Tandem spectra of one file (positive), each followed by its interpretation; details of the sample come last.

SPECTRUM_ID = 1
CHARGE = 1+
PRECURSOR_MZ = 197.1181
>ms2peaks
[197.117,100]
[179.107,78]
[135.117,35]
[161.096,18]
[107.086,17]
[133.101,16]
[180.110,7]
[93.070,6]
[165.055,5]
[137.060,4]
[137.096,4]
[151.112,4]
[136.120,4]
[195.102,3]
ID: Neutral formula C11H16O3 ([M+H]+); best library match Loliolide, SMILES CC1(C)CC(O)CC2(C)OC(=O)C=C12. tR 306 s.
Assigned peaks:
  197.117 precursor
  179.107 C11H15O2+ (loss of H2O)
  161.096 C11H13O+ (loss of 2 H2O)
  151.112 C10H15O+ (loss of CH2O2)
  137.096 C9H13O+ (loss of C2H4O2)
  137.060 C8H9O2+ (loss of C3H8O)
  135.117 C10H15+ (loss of CH2O3)
  133.101 C10H13+ (loss of CH2O2 + H2O)
  107.086 C8H11+ (loss of C3H6O3)
  93.070 C7H9+

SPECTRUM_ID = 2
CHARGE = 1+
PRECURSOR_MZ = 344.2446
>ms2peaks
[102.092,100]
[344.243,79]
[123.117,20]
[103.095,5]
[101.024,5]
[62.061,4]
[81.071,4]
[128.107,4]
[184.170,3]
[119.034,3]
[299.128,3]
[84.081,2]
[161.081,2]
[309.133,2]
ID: Likely formula C18H33NO5 ([M+H]+, ion C18H34NO5+). Confidence 0.94. tR 307 s.
Assigned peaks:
  344.243 precursor
  123.117 C9H15+
  102.092 C5H12NO+
  101.024 C4H5O3+
  81.071 C6H9+
  62.061 C2H8NO+
Candidates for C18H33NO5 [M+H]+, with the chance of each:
  CCCOC(=O)CCC(=O)OC1CC(C)(C)N(CCO)C(C)(C)C1 (in silico) (0.07)
  CC(C)OC(=O)CCC(=O)OC1CC(C)(C)N(CCO)C(C)(C)C1 (in silico) (0.04)
  something else (0.89)

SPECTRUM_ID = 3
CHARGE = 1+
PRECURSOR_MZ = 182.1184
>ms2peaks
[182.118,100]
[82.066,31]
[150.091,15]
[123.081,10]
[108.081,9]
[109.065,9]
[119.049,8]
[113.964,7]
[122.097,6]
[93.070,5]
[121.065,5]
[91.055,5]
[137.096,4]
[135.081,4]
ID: Composition C10H16NO2+; not identified further. Confidence 1.00. tR 308 s.
Assigned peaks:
  182.118 precursor
  150.091 C9H12NO+ (loss of CH4O)
  137.096 C9H13O+ (loss of CH3NO)
  135.081 C9H11O+ (loss of CH5NO)
  123.081 C8H11O+ (loss of C2H5NO)
  122.097 C8H12N+ (loss of C2H4O2)
  121.065 C8H9O+ (loss of C2H7NO)
  119.049 C8H7O+ (loss of C2H9NO)
  109.065 C7H9O+ (loss of C3H7NO)
  108.081 C7H10N+ (loss of C3H6O2)
  93.070 C7H9+ (loss of C3H7NO2)
  91.055 C7H7+ (loss of C3H9NO2)
  82.066 C5H8N+

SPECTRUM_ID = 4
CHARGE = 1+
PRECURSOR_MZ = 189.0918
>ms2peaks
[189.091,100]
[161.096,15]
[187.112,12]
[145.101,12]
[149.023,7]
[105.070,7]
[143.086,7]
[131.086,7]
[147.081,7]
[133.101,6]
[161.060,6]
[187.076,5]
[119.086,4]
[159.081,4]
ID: Composition C12H13O2+; not identified further. Confidence 1.00. tR 308 s.
Assigned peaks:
  189.091 precursor
  161.096 C11H13O+ (loss of CO)
  161.060 C10H9O2+ (loss of C2H4)
  159.081 C11H11O+ (loss of CH2O)
  147.081 C10H11O+ (loss of C2H2O)
  145.101 C11H13+ (loss of CO2)
  143.086 C11H11+ (loss of CH2O2)
  133.101 C10H13+ (loss of C2O2)
  131.086 C10H11+ (loss of C2H2O2)
  119.086 C9H11+ (loss of C3H2O2)
  105.070 C8H9+ (loss of C4H4O2)

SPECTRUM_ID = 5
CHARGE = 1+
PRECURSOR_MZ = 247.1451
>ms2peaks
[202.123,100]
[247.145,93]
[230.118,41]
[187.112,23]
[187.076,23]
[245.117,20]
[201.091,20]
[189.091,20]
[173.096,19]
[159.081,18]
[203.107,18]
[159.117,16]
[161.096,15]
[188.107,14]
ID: Composition C14H19N2O2+; not identified further. Confidence 1.00. tR 309 s.
Assigned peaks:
  247.145 precursor
  230.118 C14H16NO2+ (loss of NH3)
  203.107 C13H15O2+ (loss of CH4N2)
  202.123 C13H16NO+ (loss of CH3NO)
  201.091 C13H13O2+ (loss of CH6N2)
  189.091 C12H13O2+ (loss of C2H6N2)
  188.107 C12H14NO+ (loss of C2H5NO)
  187.112 C13H15O+ (loss of CH4N2O)
  187.076 C12H11O2+ (loss of C2H8N2)
  173.096 C12H13O+ (loss of C2H6N2O)
  161.096 C11H13O+ (loss of C3H6N2O)
  159.117 C12H15+ (loss of C2H4N2O2)
  159.081 C11H11O+ (loss of C3H8N2O)

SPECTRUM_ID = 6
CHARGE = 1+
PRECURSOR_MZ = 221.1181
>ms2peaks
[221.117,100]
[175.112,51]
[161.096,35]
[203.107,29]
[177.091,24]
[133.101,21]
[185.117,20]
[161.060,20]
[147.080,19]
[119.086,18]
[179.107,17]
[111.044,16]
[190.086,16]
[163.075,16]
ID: Composition C13H17O3+; not identified further. Confidence 0.99. tR 309 s.
Assigned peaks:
  221.117 precursor
  203.107 C13H15O2+ (loss of H2O)
  179.107 C11H15O2+ (loss of C2H2O)
  177.091 C11H13O2+ (loss of C2H4O)
  175.112 C12H15O+ (loss of CH2O2)
  163.075 C10H11O2+ (loss of C3H6O)
  161.096 C11H13O+ (loss of C2H4O2)
  161.060 C10H9O2+ (loss of C3H8O)
  147.080 C10H11O+ (loss of C3H6O2)
  133.101 C10H13+ (loss of C3H4O3)
  119.086 C9H11+
  111.044 C6H7O2+

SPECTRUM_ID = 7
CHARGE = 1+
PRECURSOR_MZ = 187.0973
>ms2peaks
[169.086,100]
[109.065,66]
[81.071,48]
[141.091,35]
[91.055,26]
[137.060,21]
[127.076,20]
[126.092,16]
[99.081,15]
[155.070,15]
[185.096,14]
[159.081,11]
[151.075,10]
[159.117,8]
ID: Likely formula C9H14O4 ([M+H]+, ion C9H15O4+). Confidence 0.89. tR 310 s.
Assigned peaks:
  169.086 C9H13O3+ (loss of H2O)
  155.070 C8H11O3+ (loss of CH4O)
  151.075 C9H11O2+ (loss of 2 H2O)
  141.091 C8H13O2+ (loss of CH2O2)
  137.060 C8H9O2+ (loss of CH6O2)
  127.076 C7H11O2+ (loss of C2H4O2)
  109.065 C7H9O+ (loss of C2H6O3)
  99.081 C6H11O+ (loss of C3H4O3)
  91.055 C7H7+ (loss of C2H8O4)
  81.071 C6H9+

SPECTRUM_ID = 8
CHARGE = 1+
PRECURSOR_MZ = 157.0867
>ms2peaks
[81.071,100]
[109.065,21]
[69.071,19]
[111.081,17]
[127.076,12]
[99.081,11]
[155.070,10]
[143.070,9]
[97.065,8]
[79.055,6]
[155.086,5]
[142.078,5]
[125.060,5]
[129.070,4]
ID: Composition C8H13O3+; not identified further. Confidence 1.00. tR 311 s.
Assigned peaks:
  143.070 C7H11O3+ (loss of CH2)
  127.076 C7H11O2+ (loss of CH2O)
  125.060 C7H9O2+ (loss of CH4O)
  111.081 C7H11O+ (loss of CH2O2)
  109.065 C7H9O+ (loss of CH4O2)
  99.081 C6H11O+ (loss of C2H2O2)
  97.065 C6H9O+ (loss of C2H4O2)
  81.071 C6H9+ (loss of C2H4O3)
  79.055 C6H7+ (loss of C2H6O3)
  69.071 C5H9+ (loss of C3H4O3)

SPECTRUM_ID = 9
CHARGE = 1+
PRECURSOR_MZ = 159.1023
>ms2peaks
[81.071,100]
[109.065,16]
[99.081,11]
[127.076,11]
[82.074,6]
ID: Likely formula C8H14O3 ([M+H]+, ion C8H15O3+). Confidence 0.94. tR 311 s.
Assigned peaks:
  127.076 C7H11O2+ (loss of CH4O)
  109.065 C7H9O+ (loss of CH6O2)
  99.081 C6H11O+ (loss of C2H4O2)
  81.071 C6H9+ (loss of C2H6O3)

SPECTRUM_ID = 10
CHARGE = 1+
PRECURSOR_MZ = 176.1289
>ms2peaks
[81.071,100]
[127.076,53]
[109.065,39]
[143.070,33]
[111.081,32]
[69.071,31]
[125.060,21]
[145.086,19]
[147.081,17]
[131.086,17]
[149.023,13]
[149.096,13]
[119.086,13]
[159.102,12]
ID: Composition C8H18NO3+; not identified further. Confidence 0.98. tR 312 s.
Assigned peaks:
  159.102 C8H15O3+ (loss of NH3)
  145.086 C7H13O3+ (loss of CH5N)
  127.076 C7H11O2+ (loss of CH7NO)
  111.081 C7H11O+ (loss of CH7NO2)
  109.065 C7H9O+ (loss of CH9NO2)
  81.071 C6H9+ (loss of C2H9NO3)
  69.071 C5H9+

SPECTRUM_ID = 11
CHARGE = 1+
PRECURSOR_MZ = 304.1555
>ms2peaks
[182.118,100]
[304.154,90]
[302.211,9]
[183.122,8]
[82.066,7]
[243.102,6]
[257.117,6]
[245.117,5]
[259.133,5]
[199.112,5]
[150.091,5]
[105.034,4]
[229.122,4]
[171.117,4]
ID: Likely formula C17H21NO4 ([M+H]+, ion C17H22NO4+). Confidence 0.95. tR 313 s.
Assigned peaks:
  304.154 precursor
  259.133 C16H19O3+ (loss of CH3NO)
  257.117 C16H17O3+ (loss of CH5NO)
  245.117 C15H17O3+ (loss of C2H5NO)
  243.102 C15H15O3+ (loss of C2H7NO)
  229.122 C15H17O2+ (loss of C2H5NO2)
  199.112 C14H15O+
  182.118 C10H16NO2+
  171.117 C13H15+
  150.091 C9H12NO+
  105.034 C7H5O+
  82.066 C5H8N+

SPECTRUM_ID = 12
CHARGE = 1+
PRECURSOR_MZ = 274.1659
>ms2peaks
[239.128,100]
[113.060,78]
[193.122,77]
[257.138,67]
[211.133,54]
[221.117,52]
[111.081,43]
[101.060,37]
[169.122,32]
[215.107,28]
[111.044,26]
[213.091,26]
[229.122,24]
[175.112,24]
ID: Composition C13H24NO5+; not identified further. Confidence 1.00. tR 313 s.
Assigned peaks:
  257.138 C13H21O5+ (loss of NH3)
  239.128 C13H19O4+ (loss of H2O + NH3)
  221.117 C13H17O3+ (loss of 2 H2O + NH3)
  211.133 C12H19O3+ (loss of CH5NO2)
  193.122 C12H17O2+ (loss of CH7NO3)
  175.112 C12H15O+ (loss of CH9NO4)
  169.122 C10H17O2+
  113.060 C6H9O2+
  111.081 C7H11O+
  111.044 C6H7O2+
  101.060 C5H9O2+

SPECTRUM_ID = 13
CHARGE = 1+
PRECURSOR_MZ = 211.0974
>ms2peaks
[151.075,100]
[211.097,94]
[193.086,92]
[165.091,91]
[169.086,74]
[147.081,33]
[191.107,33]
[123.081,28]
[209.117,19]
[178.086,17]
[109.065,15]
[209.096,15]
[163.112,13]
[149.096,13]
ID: Composition C11H15O4+; not identified further. Confidence 1.00. tR 314 s.
Assigned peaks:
  211.097 precursor
  193.086 C11H13O3+ (loss of H2O)
  169.086 C9H13O3+ (loss of C2H2O)
  165.091 C10H13O2+ (loss of CH2O2)
  151.075 C9H11O2+ (loss of C2H4O2)
  149.096 C10H13O+ (loss of CH2O3)
  147.081 C10H11O+ (loss of CH2O2 + H2O)
  123.081 C8H11O+ (loss of C3H4O3)
  109.065 C7H9O+

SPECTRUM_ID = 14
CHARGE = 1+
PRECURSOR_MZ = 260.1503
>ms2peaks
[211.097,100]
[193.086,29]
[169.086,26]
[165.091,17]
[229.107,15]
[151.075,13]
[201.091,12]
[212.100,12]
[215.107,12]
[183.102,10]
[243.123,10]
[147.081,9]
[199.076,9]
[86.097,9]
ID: Likely formula C12H18O5 ([M+NH4]+, ion C12H22NO5+). Confidence 0.99. tR 314 s.
Assigned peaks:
  243.123 C12H19O5+ (loss of NH3)
  229.107 C11H17O5+ (loss of CH5N)
  211.097 C11H15O4+ (loss of CH7NO)
  193.086 C11H13O3+ (loss of CH9NO2)
  183.102 C10H15O3+ (loss of C2H7NO2)
  169.086 C9H13O3+ (loss of C3H9NO2)
  165.091 C10H13O2+ (loss of C2H9NO3)
  151.075 C9H11O2+
  147.081 C10H11O+

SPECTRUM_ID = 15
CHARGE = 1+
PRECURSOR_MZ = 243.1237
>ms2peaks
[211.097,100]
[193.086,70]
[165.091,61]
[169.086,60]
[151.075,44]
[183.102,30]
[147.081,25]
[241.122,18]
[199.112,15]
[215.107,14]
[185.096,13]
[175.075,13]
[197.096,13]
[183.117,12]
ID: Likely formula C12H18O5 ([M+H]+, ion C12H19O5+). Confidence 0.93. tR 314 s.
Assigned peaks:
  211.097 C11H15O4+ (loss of CH4O)
  193.086 C11H13O3+ (loss of CH6O2)
  183.102 C10H15O3+ (loss of C2H4O2)
  175.075 C11H11O2+ (loss of CH8O3)
  169.086 C9H13O3+ (loss of C3H6O2)
  165.091 C10H13O2+ (loss of C2H6O3)
  151.075 C9H11O2+ (loss of C3H8O3)
  147.081 C10H11O+ (loss of C2H8O4)

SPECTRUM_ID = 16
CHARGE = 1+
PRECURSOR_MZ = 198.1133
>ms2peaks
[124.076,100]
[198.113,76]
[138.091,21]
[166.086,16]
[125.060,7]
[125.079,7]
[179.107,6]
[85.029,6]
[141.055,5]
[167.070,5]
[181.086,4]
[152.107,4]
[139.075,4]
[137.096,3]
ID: Composition C10H16NO3+; not identified further. Confidence 1.00. tR 315 s.
Assigned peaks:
  198.113 precursor
  181.086 C10H13O3+ (loss of NH3)
  167.070 C9H11O3+ (loss of CH5N)
  166.086 C9H12NO2+ (loss of CH4O)
  141.055 C7H9O3+ (loss of C3H7N)
  138.091 C8H12NO+ (loss of C2H4O2)
  125.060 C7H9O2+ (loss of C3H7NO)
  124.076 C7H10NO+ (loss of C3H6O2)
  85.029 C4H5O2+

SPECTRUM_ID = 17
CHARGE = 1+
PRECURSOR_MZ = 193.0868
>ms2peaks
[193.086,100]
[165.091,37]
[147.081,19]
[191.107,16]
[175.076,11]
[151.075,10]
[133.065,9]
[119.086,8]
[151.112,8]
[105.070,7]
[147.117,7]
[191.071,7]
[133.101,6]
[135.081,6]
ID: Composition C11H13O3+; not identified further. Confidence 1.00. tR 315 s.
Assigned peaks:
  193.086 precursor
  175.076 C11H11O2+ (loss of H2O)
  165.091 C10H13O2+ (loss of CO)
  151.075 C9H11O2+ (loss of C2H2O)
  147.081 C10H11O+ (loss of CH2O2)
  135.081 C9H11O+ (loss of C2H2O2)
  133.065 C9H9O+ (loss of C2H4O2)
  119.086 C9H11+ (loss of C2H2O3)
  105.070 C8H9+ (loss of C3H4O3)

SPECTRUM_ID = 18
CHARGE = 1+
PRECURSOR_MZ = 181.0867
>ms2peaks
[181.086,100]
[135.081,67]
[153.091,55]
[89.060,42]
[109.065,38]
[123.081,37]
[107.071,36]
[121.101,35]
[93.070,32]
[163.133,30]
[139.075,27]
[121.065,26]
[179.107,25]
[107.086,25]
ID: Composition C10H13O3+; not identified further. Confidence 1.00. tR 317 s.
Assigned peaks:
  181.086 precursor
  153.091 C9H13O2+ (loss of CO)
  139.075 C8H11O2+ (loss of C2H2O)
  135.081 C9H11O+ (loss of CH2O2)
  123.081 C8H11O+ (loss of C2H2O2)
  121.065 C8H9O+ (loss of C2H4O2)
  109.065 C7H9O+ (loss of C3H4O2)
  107.086 C8H11+ (loss of C2H2O3)
  93.070 C7H9+ (loss of C3H4O3)
  89.060 C4H9O2+ (loss of C6H4O)

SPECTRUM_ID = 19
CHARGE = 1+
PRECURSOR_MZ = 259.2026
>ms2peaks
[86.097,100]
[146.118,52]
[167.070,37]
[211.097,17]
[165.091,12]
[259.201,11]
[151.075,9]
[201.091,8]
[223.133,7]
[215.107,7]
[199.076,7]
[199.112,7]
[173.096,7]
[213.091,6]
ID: Likely formula C13H26N2O3 ([M+H]+, ion C13H27N2O3+). Confidence 0.99. tR 317 s.
Assigned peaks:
  259.201 precursor
  146.118 C7H16NO2+
  86.097 C5H12N+

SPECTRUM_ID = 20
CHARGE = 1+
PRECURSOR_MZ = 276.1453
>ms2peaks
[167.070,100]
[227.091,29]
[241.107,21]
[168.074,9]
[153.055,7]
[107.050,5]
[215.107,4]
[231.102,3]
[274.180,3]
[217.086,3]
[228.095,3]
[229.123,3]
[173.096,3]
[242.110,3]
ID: Likely formula C12H18O6 ([M+NH4]+, ion C12H22NO6+). Confidence 0.99. tR 318 s.
Assigned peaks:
  241.107 C12H17O5+ (loss of H2O + NH3)
  227.091 C11H15O5+ (loss of CH7NO)
  167.070 C9H11O3+
  107.050 C7H7O+

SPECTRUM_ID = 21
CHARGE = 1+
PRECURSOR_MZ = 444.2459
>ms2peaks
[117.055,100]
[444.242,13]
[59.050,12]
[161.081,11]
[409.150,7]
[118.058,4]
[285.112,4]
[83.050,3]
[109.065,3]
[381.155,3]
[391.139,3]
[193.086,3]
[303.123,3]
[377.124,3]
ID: Likely formula C18H34O11 ([M+NH4]+, ion C18H38NO11+). Likely class: Carboxylic acids and derivatives. Confidence 0.91. tR 321 s.
Assigned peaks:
  444.242 precursor
  161.081 C7H13O4+
  117.055 C5H9O3+
  59.050 C3H7O+
Candidates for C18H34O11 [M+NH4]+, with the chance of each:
  COC(=O)COCCOCCOCCOCCOCCOCCOCC(=O)OC (0.46)
  O=C(O)CCOCCOCCOCCOCCOCCOCCOCCC(=O)O (0.05)
  something else (0.49)

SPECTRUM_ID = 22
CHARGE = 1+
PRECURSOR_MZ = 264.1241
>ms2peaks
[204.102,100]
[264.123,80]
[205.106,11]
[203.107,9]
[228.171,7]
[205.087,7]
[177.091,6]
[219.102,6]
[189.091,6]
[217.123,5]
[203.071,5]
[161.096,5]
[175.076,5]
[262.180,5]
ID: Composition C14H18NO4+; not identified further. Confidence 1.00. tR 322 s.
Assigned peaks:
  264.123 precursor
  219.102 C13H15O3+ (loss of CH3NO)
  205.087 C12H13O3+ (loss of C2H5NO)
  204.102 C12H14NO2+ (loss of C2H4O2)
  203.107 C13H15O2+ (loss of CH3NO2)
  203.071 C12H11O3+ (loss of C2H7NO)
  189.091 C12H13O2+ (loss of C2H5NO2)
  177.091 C11H13O2+ (loss of C3H5NO2)
  175.076 C11H11O2+ (loss of C3H7NO2)
  161.096 C11H13O+

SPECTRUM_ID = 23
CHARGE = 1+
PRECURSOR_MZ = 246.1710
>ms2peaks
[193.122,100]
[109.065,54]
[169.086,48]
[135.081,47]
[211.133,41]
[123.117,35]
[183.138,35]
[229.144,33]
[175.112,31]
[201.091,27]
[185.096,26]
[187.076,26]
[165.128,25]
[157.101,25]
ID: Composition C12H24NO4+; not identified further. Confidence 0.99. tR 323 s.
Assigned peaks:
  229.144 C12H21O4+ (loss of NH3)
  211.133 C12H19O3+ (loss of H2O + NH3)
  193.122 C12H17O2+ (loss of 2 H2O + NH3)
  183.138 C11H19O2+ (loss of CH5NO2)
  175.112 C12H15O+ (loss of H9NO3)
  169.086 C9H13O3+ (loss of C3H11NO)
  165.128 C11H17O+ (loss of CH7NO3)
  157.101 C12H13+ (loss of H11NO4)
  135.081 C9H11O+
  123.117 C9H15+
  109.065 C7H9O+

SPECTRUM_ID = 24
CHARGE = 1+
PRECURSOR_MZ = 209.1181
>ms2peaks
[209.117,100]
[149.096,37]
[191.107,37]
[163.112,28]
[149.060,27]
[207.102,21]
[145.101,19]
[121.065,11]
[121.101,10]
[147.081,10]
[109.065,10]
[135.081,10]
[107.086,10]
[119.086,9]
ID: Composition C12H17O3+; not identified further. Confidence 0.99. tR 324 s.
Assigned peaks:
  209.117 precursor
  191.107 C12H15O2+ (loss of H2O)
  163.112 C11H15O+ (loss of CH2O2)
  149.096 C10H13O+ (loss of C2H4O2)
  149.060 C9H9O2+ (loss of C3H8O)
  147.081 C10H11O+ (loss of C2H6O2)
  145.101 C11H13+ (loss of CH2O2 + H2O)
  135.081 C9H11O+ (loss of C3H6O2)
  121.101 C9H13+ (loss of C3H4O3)
  121.065 C8H9O+ (loss of C4H8O2)
  119.086 C9H11+ (loss of C3H6O3)
  109.065 C7H9O+
  107.086 C8H11+

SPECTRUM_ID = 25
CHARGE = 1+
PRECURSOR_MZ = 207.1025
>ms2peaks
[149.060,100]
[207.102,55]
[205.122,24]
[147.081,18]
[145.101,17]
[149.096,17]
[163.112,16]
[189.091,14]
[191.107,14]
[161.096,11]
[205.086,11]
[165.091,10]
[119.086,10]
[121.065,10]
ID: Composition C12H15O3+; not identified further. Confidence 1.00. tR 324 s.
Assigned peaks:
  207.102 precursor
  189.091 C12H13O2+ (loss of H2O)
  165.091 C10H13O2+ (loss of C2H2O)
  163.112 C11H15O+ (loss of CO2)
  161.096 C11H13O+ (loss of CH2O2)
  149.096 C10H13O+ (loss of C2H2O2)
  149.060 C9H9O2+ (loss of C3H6O)
  147.081 C10H11O+ (loss of C2H4O2)
  145.101 C11H13+ (loss of CH2O3)
  121.065 C8H9O+ (loss of C4H6O2)
  119.086 C9H11+ (loss of C3H4O3)

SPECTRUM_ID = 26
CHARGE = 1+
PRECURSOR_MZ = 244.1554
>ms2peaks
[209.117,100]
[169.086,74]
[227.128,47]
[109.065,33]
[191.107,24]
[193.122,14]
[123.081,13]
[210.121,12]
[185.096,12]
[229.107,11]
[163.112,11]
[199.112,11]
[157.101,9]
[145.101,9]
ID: Composition C12H22NO4+; not identified further. Confidence 1.00. tR 324 s.
Assigned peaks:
  227.128 C12H19O4+ (loss of NH3)
  209.117 C12H17O3+ (loss of H2O + NH3)
  191.107 C12H15O2+ (loss of 2 H2O + NH3)
  169.086 C9H13O3+ (loss of C3H9NO)
  163.112 C11H15O+ (loss of CH7NO3)
  145.101 C11H13+ (loss of CH9NO4)
  123.081 C8H11O+
  109.065 C7H9O+

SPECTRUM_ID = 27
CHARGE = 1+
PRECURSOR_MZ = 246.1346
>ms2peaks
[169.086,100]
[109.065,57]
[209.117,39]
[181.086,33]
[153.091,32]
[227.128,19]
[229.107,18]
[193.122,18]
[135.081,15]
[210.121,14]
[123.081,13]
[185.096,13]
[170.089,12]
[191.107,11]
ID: Likely formula C11H16O5 ([M+NH4]+, ion C11H20NO5+). Confidence 0.98. tR 325 s.
Assigned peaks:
  229.107 C11H17O5+ (loss of NH3)
  181.086 C10H13O3+ (loss of CH7NO2)
  169.086 C9H13O3+ (loss of C2H7NO2)
  153.091 C9H13O2+ (loss of C2H7NO3)
  135.081 C9H11O+
  123.081 C8H11O+
  109.065 C7H9O+

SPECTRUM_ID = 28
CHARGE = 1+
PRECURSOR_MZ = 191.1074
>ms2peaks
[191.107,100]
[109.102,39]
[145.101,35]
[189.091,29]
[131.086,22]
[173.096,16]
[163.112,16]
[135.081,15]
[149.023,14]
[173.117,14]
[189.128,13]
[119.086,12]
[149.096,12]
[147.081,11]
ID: Composition C12H15O2+; not identified further. Confidence 1.00. Co-elutes with scan 24, which gives this ion as a fragment: possibly formed in the source. tR 325 s.
Assigned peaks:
  191.107 precursor
  173.096 C12H13O+ (loss of H2O)
  163.112 C11H15O+ (loss of CO)
  149.096 C10H13O+ (loss of C2H2O)
  147.081 C10H11O+ (loss of C2H4O)
  145.101 C11H13+ (loss of CH2O2)
  135.081 C9H11O+ (loss of C3H4O)
  131.086 C10H11+ (loss of C2H4O2)
  119.086 C9H11+ (loss of C3H4O2)
  109.102 C8H13+ (loss of C4H2O2)

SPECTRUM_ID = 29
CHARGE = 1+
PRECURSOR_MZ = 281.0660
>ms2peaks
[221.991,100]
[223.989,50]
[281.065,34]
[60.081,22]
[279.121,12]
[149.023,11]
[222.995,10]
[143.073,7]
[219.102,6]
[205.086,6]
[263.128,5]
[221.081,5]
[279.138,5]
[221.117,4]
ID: Composition C13H18BrN2+; not identified further. Confidence 1.00. tR 326 s.
Assigned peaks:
  281.065 precursor
  221.991 C10H9BrN+ (loss of C3H9N)
  60.081 C3H10N+

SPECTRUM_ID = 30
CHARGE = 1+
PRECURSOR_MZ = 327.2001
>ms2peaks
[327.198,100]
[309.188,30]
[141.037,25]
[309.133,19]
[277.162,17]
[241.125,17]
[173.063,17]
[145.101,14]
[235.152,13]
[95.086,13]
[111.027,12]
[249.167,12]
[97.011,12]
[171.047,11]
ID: Composition C18H31O3S+; not identified further. Confidence 0.97. tR 327 s.
Assigned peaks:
  327.198 precursor
  309.188 C18H29O2S+ (loss of H2O)
  277.162 C17H25OS+ (loss of CH6O2)
  249.167 C16H25S+ (loss of C2H6O3)
  235.152 C15H23S+ (loss of C3H8O3)
  173.063 C8H13O2S+
  171.047 C8H11O2S+
  145.101 C11H13+
  141.037 C7H9OS+
  111.027 C6H7S+
  97.011 C5H5S+
  95.086 C7H11+

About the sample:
Listed for the study as a whole: Synechococcus, environmental samples
Acquired on: Q Exactive HF-X
Preparation in this study: Solid-phase extracted (PPL) marine DOM samples; LC-MS/MS on Q Exactive HF-X, positive ionisation, MS2 acquisition.
Method: positive mode, MS2, Q Exactive HF-X
Title: DOM Interlab-LCMS 2021 - lab 18
Tags: DOM, Interlab LCMS
Repository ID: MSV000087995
